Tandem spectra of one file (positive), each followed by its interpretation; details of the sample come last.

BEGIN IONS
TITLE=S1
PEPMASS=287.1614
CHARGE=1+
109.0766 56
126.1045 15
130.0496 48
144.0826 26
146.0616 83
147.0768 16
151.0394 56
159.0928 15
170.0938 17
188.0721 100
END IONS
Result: Likely formula C13H22N2O5 ([M+H]+, ion C13H23N2O5+). Retention time: 1.3 min.
Peak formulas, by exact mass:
  188.0721 C11H10NO2+ loss of C2H13NO3
  159.0928 C10H11N2+ loss of C3H12O5
  151.0394 C8H7O3+ loss of C5H16N2O2
  147.0768 C5H11N2O3+ loss of C8H12O2
  146.0616 C9H8NO+ loss of C4H15NO4
  144.0826 C10H10N+ loss of C3H13NO5
  130.0496 C5H8NO3+ loss of C8H15NO2
  109.0766 C6H9N2+ loss of C7H14O5

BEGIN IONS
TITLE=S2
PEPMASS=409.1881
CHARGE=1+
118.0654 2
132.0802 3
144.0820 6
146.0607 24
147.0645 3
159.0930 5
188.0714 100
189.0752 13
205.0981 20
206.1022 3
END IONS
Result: The ion is C22H25N4O4+. Retention time: 1.4 min.
Candidates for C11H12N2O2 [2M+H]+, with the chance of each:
  Tryptophan, NC(Cc1c[nH]c2ccccc12)C(=O)O, p=0.30
  other, p=0.70
Peak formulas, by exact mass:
  205.0981 C11H13N2O2+
  188.0714 C11H10NO2+
  159.0930 C10H11N2+
  146.0607 C9H8NO+
  144.0820 C10H10N+

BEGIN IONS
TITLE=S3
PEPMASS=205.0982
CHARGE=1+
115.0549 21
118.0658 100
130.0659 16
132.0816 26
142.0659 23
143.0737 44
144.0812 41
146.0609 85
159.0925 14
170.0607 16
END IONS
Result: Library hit: Tryptophan; C11H12N2O2; [M+H]+; NC(Cc1c[nH]c2ccccc12)C(=O)O. Retention time: 1.4 min.
Peak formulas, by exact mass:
  170.0607 C11H8NO+ loss of H2O + NH3
  159.0925 C10H11N2+ tryptophan immonium
  146.0609 C9H8NO+ loss of C2H5NO
  144.0812 C10H10N+ loss of CH3NO2
  143.0737 C10H9N+•
  142.0659 C10H8N+ loss of CH5NO2
  132.0816 C9H10N+ from *Cc1c[nH]c2ccccc12
  130.0659 C9H8N+ indolylmethyl (quinolinium)
  118.0658 C8H8N+ from *c1c[nH]c2ccccc12
  115.0549 C9H7+ loss of C2H6N2O2

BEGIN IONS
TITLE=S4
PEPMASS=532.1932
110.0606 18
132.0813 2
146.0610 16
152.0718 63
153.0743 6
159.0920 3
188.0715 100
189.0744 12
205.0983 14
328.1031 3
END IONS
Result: Unknown. Retention time: 1.5 min.

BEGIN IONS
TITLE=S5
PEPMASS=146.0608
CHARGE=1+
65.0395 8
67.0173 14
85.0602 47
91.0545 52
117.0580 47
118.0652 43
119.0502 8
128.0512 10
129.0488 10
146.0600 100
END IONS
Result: The ion is C9H8NO+. Possibly formed in the source. Retention time: 1.5 min.
Peak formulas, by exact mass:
  146.0600 precursor
  128.0512 C9H6N+ loss of H2O
  119.0502 C8H7O+ loss of HCN
  118.0652 C8H8N+ loss of CO
  117.0580 C8H7N+•
  91.0545 C7H7+ loss of C2HNO
  67.0173 C4H3O+ loss of C5H5N
  65.0395 C5H5+ loss of C4H3NO

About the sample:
Organism or sample type: Homo sapiens
Instrument: maXis
Material: urine
Method: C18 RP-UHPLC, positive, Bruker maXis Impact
Clinical group: pregnant
Treatment: before probiotic supplement
Project: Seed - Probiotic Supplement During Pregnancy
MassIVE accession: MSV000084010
